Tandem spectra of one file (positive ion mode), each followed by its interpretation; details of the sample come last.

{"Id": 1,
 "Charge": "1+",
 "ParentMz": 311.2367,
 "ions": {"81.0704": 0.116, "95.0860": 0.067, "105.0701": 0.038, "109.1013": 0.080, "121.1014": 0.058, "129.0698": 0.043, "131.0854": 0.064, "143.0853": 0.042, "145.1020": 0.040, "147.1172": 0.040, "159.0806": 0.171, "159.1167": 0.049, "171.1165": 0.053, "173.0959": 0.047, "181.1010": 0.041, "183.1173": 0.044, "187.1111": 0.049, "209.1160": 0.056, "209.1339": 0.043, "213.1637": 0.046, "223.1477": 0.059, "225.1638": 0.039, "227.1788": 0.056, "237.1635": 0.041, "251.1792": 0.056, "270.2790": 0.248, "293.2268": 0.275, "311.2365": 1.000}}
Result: Ion formula C22H31O+; adduct and structure open. Confidence 0.97. Eluted at 11.4 min.
Assigned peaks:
81.0704: C6H9+
95.0860: C7H11+
105.0701: C8H9+
109.1013: C8H13+
121.1014: C9H13+
129.0698: C10H9+
131.0854: C10H11+
143.0853: C11H11+
145.1020: C11H13+
147.1172: C11H15+
159.0806: C11H11O+
159.1167: C12H15+
171.1165: C13H15+
173.0959: C12H13O+
181.1010: C14H13+
183.1173: C14H15+
209.1339: C16H17+
213.1637: C16H21+ (C6H10O lost)
225.1638: C17H21+ (C5H10O lost)
237.1635: C18H21+ (C4H10O lost)
251.1792: C19H23+ (C3H8O lost)
293.2268: C22H29+ (H2O lost)
311.2365: precursor

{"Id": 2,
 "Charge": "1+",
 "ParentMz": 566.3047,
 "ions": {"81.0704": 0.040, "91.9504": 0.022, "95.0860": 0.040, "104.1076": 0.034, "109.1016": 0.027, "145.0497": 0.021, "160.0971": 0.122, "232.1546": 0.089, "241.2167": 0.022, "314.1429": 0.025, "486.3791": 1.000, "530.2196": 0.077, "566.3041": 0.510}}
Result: Unassigned. Eluted at 11.6 min.

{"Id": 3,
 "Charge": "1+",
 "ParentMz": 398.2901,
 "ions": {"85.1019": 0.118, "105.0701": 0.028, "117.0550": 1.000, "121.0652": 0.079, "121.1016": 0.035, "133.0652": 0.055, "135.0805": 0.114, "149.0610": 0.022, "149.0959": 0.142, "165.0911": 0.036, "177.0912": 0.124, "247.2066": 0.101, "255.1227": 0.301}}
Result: Ion C22H40NO5+, likely [M+NH4]+ of C22H36O5; structure open. Confidence 0.99. Eluted at 11.0 min.
Assigned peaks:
85.1019: C6H13+
117.0550: C5H9O3+
121.0652: C8H9O+
133.0652: C9H9O+
135.0805: C9H11O+
149.0959: C10H13O+
177.0912: C11H13O2+
247.2066: C17H27O+
255.1227: C13H19O5+

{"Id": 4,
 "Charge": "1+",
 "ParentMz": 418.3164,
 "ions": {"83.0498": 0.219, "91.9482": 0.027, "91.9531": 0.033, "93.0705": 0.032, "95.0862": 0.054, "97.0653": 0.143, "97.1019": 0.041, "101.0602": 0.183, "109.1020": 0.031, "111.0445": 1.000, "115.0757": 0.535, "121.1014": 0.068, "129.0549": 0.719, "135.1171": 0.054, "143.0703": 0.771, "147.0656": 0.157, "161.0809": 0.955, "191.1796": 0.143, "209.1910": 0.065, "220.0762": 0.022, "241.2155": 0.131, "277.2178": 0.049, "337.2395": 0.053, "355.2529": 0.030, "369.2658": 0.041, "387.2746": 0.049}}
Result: Ion C22H44NO6+, likely [M+NH4]+ of C22H40O6; structure open. Confidence 1.00. Eluted at 11.1 min.
Assigned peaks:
83.0498: C5H7O+
95.0862: C7H11+
97.0653: C6H9O+
97.1019: C7H13+
101.0602: C5H9O2+
111.0445: C6H7O2+
115.0757: C6H11O2+
121.1014: C9H13+
129.0549: C6H9O3+
135.1171: C10H15+
143.0703: C7H11O3+
147.0656: C6H11O4+
161.0809: C7H13O4+
191.1796: C14H23+
209.1910: C14H25O+
387.2746: C21H39O6+ (CH5N lost)

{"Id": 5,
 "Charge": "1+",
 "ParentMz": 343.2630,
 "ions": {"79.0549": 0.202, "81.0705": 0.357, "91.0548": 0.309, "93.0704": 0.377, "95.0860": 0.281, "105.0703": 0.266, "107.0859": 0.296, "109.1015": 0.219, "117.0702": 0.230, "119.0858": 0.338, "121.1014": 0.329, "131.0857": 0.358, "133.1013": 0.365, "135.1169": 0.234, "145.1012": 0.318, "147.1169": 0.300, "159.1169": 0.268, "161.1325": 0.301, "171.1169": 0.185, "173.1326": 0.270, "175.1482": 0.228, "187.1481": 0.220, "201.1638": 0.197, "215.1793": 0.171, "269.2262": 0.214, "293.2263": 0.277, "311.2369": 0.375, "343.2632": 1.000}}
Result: Ion formula C23H35O2+; adduct and structure open. Confidence 1.00. Eluted at 11.4 min.
Assigned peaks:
79.0549: C6H7+
81.0705: C6H9+
91.0548: C7H7+
93.0704: C7H9+
95.0860: C7H11+
105.0703: C8H9+
107.0859: C8H11+
109.1015: C8H13+
117.0702: C9H9+
119.0858: C9H11+
121.1014: C9H13+
131.0857: C10H11+
135.1169: C10H15+
145.1012: C11H13+
147.1169: C11H15+
159.1169: C12H15+
161.1325: C12H17+
171.1169: C13H15+
173.1326: C13H17+
175.1482: C13H19+
187.1481: C14H19+
201.1638: C15H21+
215.1793: C16H23+
269.2262: C20H29+ (C3H6O2 lost)
293.2263: C22H29+ (CH6O2 lost)
311.2369: C22H31O+ (CH4O lost)
343.2632: precursor

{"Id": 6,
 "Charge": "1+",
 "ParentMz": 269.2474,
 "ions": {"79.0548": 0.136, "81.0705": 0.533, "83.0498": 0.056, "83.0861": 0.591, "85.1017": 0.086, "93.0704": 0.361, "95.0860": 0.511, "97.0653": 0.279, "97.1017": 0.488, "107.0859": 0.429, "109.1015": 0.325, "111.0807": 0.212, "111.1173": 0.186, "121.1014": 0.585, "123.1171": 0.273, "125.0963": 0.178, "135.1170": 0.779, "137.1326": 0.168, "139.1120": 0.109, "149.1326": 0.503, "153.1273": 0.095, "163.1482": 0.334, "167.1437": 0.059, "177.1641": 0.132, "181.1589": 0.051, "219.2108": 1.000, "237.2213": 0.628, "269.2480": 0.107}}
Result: Ion formula C17H33O2+; adduct and structure open. Confidence 1.00. Eluted at 11.6 min.
Assigned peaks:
79.0548: C6H7+
81.0705: C6H9+
83.0498: C5H7O+
83.0861: C6H11+
85.1017: C6H13+
93.0704: C7H9+
95.0860: C7H11+
97.0653: C6H9O+
97.1017: C7H13+
107.0859: C8H11+
109.1015: C8H13+
111.0807: C7H11O+
111.1173: C8H15+
121.1014: C9H13+
123.1171: C9H15+
125.0963: C8H13O+
135.1170: C10H15+
137.1326: C10H17+
139.1120: C9H15O+
153.1273: C10H17O+
167.1437: C11H19O+
181.1589: C12H21O+ (C5H12O lost)
219.2108: C16H27+ (CH6O2 lost)
237.2213: C16H29O+ (CH4O lost)
269.2480: precursor
Structure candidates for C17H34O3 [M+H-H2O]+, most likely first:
7% methyl 7-hydroxyhexadecanoate, CCCCCCCCCC(O)CCCCCC(=O)OC
7% methyl 10-hydroxyhexadecanoate, CCCCCCC(O)CCCCCCCCC(=O)OC
6% methyl 8-hydroxyhexadecanoate, CCCCCCCCC(O)CCCCCCC(=O)OC
5% methyl 6-hydroxyhexadecanoate, CCCCCCCCCCC(O)CCCCC(=O)OC
3% methyl 9-hydroxyhexadecanoate, CCCCCCCC(O)CCCCCCCC(=O)OC
72% not listed

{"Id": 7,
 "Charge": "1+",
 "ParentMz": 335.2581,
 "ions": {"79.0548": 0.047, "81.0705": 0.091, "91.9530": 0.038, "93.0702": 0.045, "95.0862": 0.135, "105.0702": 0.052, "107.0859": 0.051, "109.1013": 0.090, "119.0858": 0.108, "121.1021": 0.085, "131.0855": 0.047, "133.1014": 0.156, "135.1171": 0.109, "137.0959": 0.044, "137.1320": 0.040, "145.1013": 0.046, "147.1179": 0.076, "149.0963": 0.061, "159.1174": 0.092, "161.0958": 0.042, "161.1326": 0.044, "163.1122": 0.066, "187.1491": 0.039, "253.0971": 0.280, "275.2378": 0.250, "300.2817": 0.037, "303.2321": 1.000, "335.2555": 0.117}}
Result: Ion C21H35O3+, likely [M+H]+ of C21H34O3; structure open. Confidence 0.87. Eluted at 11.0 min.
Assigned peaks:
79.0548: C6H7+
81.0705: C6H9+
93.0702: C7H9+
95.0862: C7H11+
105.0702: C8H9+
107.0859: C8H11+
109.1013: C8H13+
119.0858: C9H11+
121.1021: C9H13+
131.0855: C10H11+
135.1171: C10H15+
137.0959: C9H13O+
145.1013: C11H13+
147.1179: C11H15+
149.0963: C10H13O+
159.1174: C12H15+
161.0958: C11H13O+
161.1326: C12H17+
163.1122: C11H15O+
275.2378: C19H31O+ (C2H4O2 lost)
303.2321: C20H31O2+ (CH4O lost)
335.2555: precursor

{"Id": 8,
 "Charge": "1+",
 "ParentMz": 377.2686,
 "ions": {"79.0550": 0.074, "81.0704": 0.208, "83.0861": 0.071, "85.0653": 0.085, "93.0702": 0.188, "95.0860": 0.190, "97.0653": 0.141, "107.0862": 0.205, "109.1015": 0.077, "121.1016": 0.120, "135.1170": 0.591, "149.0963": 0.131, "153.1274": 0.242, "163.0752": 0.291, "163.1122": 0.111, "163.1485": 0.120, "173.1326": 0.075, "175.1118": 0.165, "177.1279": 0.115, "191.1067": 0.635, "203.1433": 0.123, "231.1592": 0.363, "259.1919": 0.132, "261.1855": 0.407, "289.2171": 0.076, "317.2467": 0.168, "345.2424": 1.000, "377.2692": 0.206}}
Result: Ion formula C23H37O4+; adduct and structure open. Confidence 0.99. Eluted at 11.4 min.
Assigned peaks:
79.0550: C6H7+
81.0704: C6H9+
83.0861: C6H11+
85.0653: C5H9O+
93.0702: C7H9+
95.0860: C7H11+
97.0653: C6H9O+
107.0862: C8H11+
109.1015: C8H13+
121.1016: C9H13+
135.1170: C10H15+
149.0963: C10H13O+
153.1274: C10H17O+
163.0752: C10H11O2+
163.1122: C11H15O+
163.1485: C12H19+
173.1326: C13H17+
175.1118: C12H15O+
177.1279: C12H17O+
191.1067: C12H15O2+
203.1433: C14H19O+
231.1592: C12H23O4+
259.1919: C14H27O4+
261.1855: C17H25O2+
289.2171: C19H29O2+ (C4H8O2 lost)
345.2424: C22H33O3+ (CH4O lost)
377.2692: precursor

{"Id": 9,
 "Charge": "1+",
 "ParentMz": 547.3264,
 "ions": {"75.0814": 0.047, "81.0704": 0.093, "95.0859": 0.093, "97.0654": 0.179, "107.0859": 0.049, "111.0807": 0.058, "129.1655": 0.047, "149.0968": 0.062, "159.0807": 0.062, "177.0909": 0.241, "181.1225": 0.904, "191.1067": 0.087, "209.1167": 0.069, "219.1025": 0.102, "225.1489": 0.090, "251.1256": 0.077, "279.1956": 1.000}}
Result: Ion formula C31H47O8+; adduct and structure open. Confidence 0.97. Eluted at 11.2 min.
Assigned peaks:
75.0814: C4H11O+
81.0704: C6H9+
95.0859: C7H11+
97.0654: C6H9O+
107.0859: C8H11+
111.0807: C7H11O+
149.0968: C10H13O+
159.0807: C11H11O+
177.0909: C11H13O2+
181.1225: C11H17O2+
191.1067: C12H15O2+
219.1025: C13H15O3+
225.1489: C13H21O3+
279.1956: C17H27O3+

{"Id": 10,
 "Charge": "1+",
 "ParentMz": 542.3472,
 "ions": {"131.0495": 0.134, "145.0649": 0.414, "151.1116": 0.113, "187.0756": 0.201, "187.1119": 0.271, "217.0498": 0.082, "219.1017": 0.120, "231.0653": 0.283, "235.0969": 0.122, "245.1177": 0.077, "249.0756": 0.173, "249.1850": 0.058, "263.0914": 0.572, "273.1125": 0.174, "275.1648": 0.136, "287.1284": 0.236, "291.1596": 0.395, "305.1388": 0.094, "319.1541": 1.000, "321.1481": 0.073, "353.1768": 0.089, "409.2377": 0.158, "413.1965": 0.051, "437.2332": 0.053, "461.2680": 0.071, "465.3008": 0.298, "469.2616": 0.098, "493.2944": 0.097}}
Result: Ion C32H48NO6+, likely [M+NH4]+ of C32H44O6; structure open. Confidence 0.99. Eluted at 11.2 min.
Assigned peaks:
131.0495: C9H7O+
145.0649: C10H9O+
151.1116: C10H15O+
187.0756: C12H11O2+
187.1119: C13H15O+
217.0498: C12H9O4+
219.1017: C13H15O3+
231.0653: C13H11O4+
235.0969: C13H15O4+
245.1177: C15H17O3+
249.0756: C13H13O5+
249.1850: C16H25O2+
263.0914: C14H15O5+
273.1125: C16H17O4+
275.1648: C17H23O3+
287.1284: C17H19O4+
291.1596: C17H23O4+
305.1388: C17H21O5+
319.1541: C18H23O5+
353.1768: C22H25O4+
409.2377: C26H33O4+
413.1965: C24H29O6+
465.3008: C30H41O4+ (C2H7NO2 lost)

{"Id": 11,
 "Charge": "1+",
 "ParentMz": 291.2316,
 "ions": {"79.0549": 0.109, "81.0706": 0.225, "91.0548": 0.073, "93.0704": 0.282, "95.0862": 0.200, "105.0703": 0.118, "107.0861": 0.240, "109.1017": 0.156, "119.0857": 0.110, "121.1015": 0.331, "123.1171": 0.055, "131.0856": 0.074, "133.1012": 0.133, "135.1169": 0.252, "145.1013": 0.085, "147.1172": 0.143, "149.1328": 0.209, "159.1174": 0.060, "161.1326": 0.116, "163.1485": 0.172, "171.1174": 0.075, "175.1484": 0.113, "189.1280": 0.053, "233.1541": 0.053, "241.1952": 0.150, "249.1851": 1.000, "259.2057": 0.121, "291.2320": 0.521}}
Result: Ion formula C19H31O2+; adduct and structure open. Confidence 1.00. Eluted at 11.2 min.
Assigned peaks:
79.0549: C6H7+
81.0706: C6H9+
91.0548: C7H7+
93.0704: C7H9+
95.0862: C7H11+
105.0703: C8H9+
107.0861: C8H11+
109.1017: C8H13+
119.0857: C9H11+
121.1015: C9H13+
123.1171: C9H15+
131.0856: C10H11+
135.1169: C10H15+
145.1013: C11H13+
147.1172: C11H15+
149.1328: C11H17+
159.1174: C12H15+
161.1326: C12H17+
163.1485: C12H19+
175.1484: C13H19+
189.1280: C13H17O+
233.1541: C15H21O2+ (C4H10 lost)
241.1952: C18H25+ (CH6O2 lost)
249.1851: C16H25O2+ (C3H6 lost)
259.2057: C18H27O+ (CH4O lost)
291.2320: precursor

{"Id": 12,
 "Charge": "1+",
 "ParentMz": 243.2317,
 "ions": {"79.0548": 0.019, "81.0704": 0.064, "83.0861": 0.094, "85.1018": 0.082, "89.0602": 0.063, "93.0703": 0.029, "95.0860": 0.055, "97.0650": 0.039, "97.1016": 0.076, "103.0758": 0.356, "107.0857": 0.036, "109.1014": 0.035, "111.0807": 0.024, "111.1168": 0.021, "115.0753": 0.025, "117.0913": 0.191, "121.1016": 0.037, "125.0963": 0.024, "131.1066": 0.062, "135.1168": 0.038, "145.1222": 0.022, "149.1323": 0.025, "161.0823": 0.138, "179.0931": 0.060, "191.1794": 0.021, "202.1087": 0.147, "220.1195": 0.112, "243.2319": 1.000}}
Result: Ion C15H31O2+, likely [M+H]+ of C15H30O2; structure open. Likely class: Fatty Acyls. Confidence 0.98. Eluted at 11.6 min.
Assigned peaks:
79.0548: C6H7+
81.0704: C6H9+
83.0861: C6H11+
85.1018: C6H13+
93.0703: C7H9+
95.0860: C7H11+
97.0650: C6H9O+
97.1016: C7H13+
103.0758: C5H11O2+
107.0857: C8H11+
109.1014: C8H13+
111.0807: C7H11O+
111.1168: C8H15+
115.0753: C6H11O2+
117.0913: C6H13O2+
121.1016: C9H13+
125.0963: C8H13O+
131.1066: C7H15O2+
145.1222: C8H17O2+ (C7H14 lost)
191.1794: C14H23+ (CH8O2 lost)
243.2319: precursor
Structure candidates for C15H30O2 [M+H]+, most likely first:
13% Methyl tetradecanoate, CCCCCCCCCCCCCC(=O)OC
87% not listed

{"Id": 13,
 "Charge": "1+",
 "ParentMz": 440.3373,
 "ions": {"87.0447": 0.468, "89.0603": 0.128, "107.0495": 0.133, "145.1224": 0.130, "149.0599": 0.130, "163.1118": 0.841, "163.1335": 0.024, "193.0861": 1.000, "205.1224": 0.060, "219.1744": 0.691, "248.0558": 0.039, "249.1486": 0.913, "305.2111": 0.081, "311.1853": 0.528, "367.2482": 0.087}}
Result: Ion C25H46NO5+, likely [M+NH4]+ of C25H42O5; structure open. Confidence 0.99. Eluted at 10.9 min.
Assigned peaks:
87.0447: C4H7O2+
107.0495: C7H7O+
145.1224: C8H17O2+
149.0599: C9H9O2+
163.1118: C11H15O+
193.0861: C11H13O3+
205.1224: C13H17O2+
219.1744: C15H23O+
311.1853: C17H27O5+
367.2482: C21H35O5+ (C4H11N lost)

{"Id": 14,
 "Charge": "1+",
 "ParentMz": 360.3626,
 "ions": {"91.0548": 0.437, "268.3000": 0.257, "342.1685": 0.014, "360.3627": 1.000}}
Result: Ion formula C25H46N+; adduct and structure open. Confidence 1.00. Eluted at 10.8 min.
Assigned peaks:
91.0548: C7H7+
268.3000: C18H38N+ (C7H8 lost)
360.3627: precursor

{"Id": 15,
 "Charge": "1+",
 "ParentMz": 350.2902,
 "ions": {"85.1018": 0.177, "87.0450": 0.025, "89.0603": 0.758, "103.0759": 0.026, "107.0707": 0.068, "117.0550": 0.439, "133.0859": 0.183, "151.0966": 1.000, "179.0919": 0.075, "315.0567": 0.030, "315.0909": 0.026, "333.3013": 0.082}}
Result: Ion C18H40NO5+, likely [M+NH4]+ of C18H36O5; structure open. Confidence 0.97. Eluted at 11.0 min.
Assigned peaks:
85.1018: C6H13+
107.0707: C4H11O3+
117.0550: C5H9O3+
151.0966: C6H15O4+
179.0919: C7H15O5+
Structure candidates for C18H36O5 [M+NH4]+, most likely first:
8% CCCCCCCCCCCOCCOCCOCC(=O)OC (in silico)
4% CCCCCCCCCCCOCCOCCOCCOC=O (in silico)
88% not listed

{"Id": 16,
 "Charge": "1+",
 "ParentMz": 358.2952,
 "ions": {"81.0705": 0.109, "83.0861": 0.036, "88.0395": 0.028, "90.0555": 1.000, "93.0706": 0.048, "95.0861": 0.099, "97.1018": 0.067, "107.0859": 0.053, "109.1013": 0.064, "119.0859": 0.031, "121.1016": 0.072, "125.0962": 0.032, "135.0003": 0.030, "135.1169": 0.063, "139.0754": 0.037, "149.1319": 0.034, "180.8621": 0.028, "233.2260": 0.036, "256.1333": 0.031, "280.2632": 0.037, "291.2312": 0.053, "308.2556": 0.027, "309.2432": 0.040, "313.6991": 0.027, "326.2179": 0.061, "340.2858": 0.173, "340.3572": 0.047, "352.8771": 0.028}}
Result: Ion formula C20H40NO4+; adduct and structure open. Confidence 1.00. Eluted at 10.9 min.
Assigned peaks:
81.0705: C6H9+
90.0555: C3H8NO2+
93.0706: C7H9+
95.0861: C7H11+
97.1018: C7H13+
107.0859: C8H11+
109.1013: C8H13+
121.1016: C9H13+
135.1169: C10H15+
309.2432: C19H33O3+ (CH7NO lost)
340.2858: C20H38NO3+ (H2O lost)

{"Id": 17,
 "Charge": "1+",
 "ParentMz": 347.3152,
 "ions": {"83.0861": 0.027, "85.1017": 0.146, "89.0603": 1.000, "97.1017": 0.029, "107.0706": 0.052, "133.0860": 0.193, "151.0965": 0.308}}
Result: Ion formula C20H43O4+; adduct and structure open. Confidence 1.00. Eluted at 11.3 min.
Assigned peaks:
85.1017: C6H13+
107.0706: C4H11O3+
151.0965: C6H15O4+

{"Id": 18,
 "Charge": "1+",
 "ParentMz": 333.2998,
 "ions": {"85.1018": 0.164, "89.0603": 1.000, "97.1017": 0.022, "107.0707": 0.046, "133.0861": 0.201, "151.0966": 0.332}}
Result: Ion formula C19H41O4+; adduct and structure open. Confidence 1.00. Eluted at 11.1 min.
Assigned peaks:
85.1018: C6H13+
107.0707: C4H11O3+
151.0966: C6H15O4+

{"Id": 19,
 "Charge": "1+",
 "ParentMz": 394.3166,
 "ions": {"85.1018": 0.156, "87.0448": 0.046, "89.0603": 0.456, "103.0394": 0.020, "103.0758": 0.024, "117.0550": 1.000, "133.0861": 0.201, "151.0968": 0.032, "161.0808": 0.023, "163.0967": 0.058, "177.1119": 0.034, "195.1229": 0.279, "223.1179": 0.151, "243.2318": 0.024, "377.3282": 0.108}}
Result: Ion C20H44NO6+, likely [M+NH4]+ of C20H40O6; structure open. Confidence 0.99. Eluted at 11.0 min.
Assigned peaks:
85.1018: C6H13+
87.0448: C4H7O2+
89.0603: C4H9O2+
117.0550: C5H9O3+
163.0967: C7H15O4+
195.1229: C8H19O5+
223.1179: C9H19O6+
Structure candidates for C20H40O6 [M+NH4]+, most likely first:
12% CCCCCCCCCCCOCCOCCOCCOCC(=O)OC (in silico)
88% not listed

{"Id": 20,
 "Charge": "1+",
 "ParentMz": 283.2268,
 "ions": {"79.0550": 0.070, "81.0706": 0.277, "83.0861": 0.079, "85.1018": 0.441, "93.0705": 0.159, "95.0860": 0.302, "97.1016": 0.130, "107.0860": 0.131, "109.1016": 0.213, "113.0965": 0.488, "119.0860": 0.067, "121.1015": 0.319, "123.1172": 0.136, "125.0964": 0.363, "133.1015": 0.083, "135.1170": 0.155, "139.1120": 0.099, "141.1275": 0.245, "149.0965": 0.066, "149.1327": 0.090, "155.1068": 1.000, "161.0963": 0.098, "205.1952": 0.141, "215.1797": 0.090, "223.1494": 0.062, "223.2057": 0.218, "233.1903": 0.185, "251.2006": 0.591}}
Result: Ion formula C17H31O3+; adduct and structure open. Confidence 1.00. Eluted at 10.8 min.
Assigned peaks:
79.0550: C6H7+
81.0706: C6H9+
83.0861: C6H11+
85.1018: C6H13+
93.0705: C7H9+
95.0860: C7H11+
97.1016: C7H13+
107.0860: C8H11+
109.1016: C8H13+
113.0965: C7H13O+
119.0860: C9H11+
121.1015: C9H13+
123.1172: C9H15+
125.0964: C8H13O+
135.1170: C10H15+
139.1120: C9H15O+
141.1275: C9H17O+
149.0965: C10H13O+
149.1327: C11H17+
155.1068: C9H15O2+
205.1952: C15H25+ (C2H6O3 lost)
215.1797: C16H23+ (CH8O3 lost)
223.2057: C15H27O+ (C2H4O2 lost)
233.1903: C16H25O+ (CH6O2 lost)
251.2006: C16H27O2+ (CH4O lost)

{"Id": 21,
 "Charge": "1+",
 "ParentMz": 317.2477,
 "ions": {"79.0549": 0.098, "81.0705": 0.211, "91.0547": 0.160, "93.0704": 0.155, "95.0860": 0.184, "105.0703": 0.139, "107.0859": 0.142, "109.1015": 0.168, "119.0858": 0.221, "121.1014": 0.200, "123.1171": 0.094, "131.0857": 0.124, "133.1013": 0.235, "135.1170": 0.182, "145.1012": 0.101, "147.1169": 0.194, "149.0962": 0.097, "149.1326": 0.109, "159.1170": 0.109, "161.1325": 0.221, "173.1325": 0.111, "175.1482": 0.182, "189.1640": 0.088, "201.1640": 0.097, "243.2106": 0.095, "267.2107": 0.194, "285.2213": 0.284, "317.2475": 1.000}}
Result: Ion formula C21H33O2+; adduct and structure open. Confidence 1.00. Eluted at 11.3 min.
Assigned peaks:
79.0549: C6H7+
81.0705: C6H9+
91.0547: C7H7+
93.0704: C7H9+
95.0860: C7H11+
105.0703: C8H9+
107.0859: C8H11+
109.1015: C8H13+
119.0858: C9H11+
121.1014: C9H13+
123.1171: C9H15+
131.0857: C10H11+
135.1170: C10H15+
145.1012: C11H13+
147.1169: C11H15+
149.0962: C10H13O+
149.1326: C11H17+
159.1170: C12H15+
161.1325: C12H17+
173.1325: C13H17+
175.1482: C13H19+
189.1640: C14H21+
201.1640: C15H21+
243.2106: C18H27+ (C3H6O2 lost)
267.2107: C20H27+ (CH6O2 lost)
285.2213: C20H29O+ (CH4O lost)
317.2475: precursor

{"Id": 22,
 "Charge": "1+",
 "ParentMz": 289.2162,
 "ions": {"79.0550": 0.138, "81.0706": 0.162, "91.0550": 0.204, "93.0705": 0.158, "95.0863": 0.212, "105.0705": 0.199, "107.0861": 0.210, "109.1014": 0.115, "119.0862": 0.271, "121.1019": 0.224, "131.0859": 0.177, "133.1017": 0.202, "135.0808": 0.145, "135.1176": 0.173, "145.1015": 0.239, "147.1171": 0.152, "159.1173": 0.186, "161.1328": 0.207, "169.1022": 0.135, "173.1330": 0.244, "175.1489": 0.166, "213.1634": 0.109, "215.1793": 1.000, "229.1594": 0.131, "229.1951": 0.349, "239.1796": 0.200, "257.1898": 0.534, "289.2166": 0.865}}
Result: Ion formula C19H29O2+; adduct and structure open. Confidence 1.00. Eluted at 11.1 min.
Assigned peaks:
79.0550: C6H7+
81.0706: C6H9+
91.0550: C7H7+
93.0705: C7H9+
95.0863: C7H11+
105.0705: C8H9+
107.0861: C8H11+
109.1014: C8H13+
119.0862: C9H11+
121.1019: C9H13+
131.0859: C10H11+
135.0808: C9H11O+
135.1176: C10H15+
145.1015: C11H13+
147.1171: C11H15+
159.1173: C12H15+
161.1328: C12H17+
173.1330: C13H17+
175.1489: C13H19+
213.1634: C16H21+ (C3H8O2 lost)
215.1793: C16H23+ (C3H6O2 lost)
229.1594: C16H21O+ (C3H8O lost)
229.1951: C17H25+ (C2H4O2 lost)
239.1796: C18H23+ (CH6O2 lost)
257.1898: C18H25O+ (CH4O lost)
289.2166: precursor

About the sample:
Source given for the study: environmental samples
Mass spectrometer: Q Exactive
Preparation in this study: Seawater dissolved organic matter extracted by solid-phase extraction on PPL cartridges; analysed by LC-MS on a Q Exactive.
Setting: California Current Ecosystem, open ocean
Extract: solid-phase extraction, PPL cartridge
Material: seawater dissolved organic matter
Project: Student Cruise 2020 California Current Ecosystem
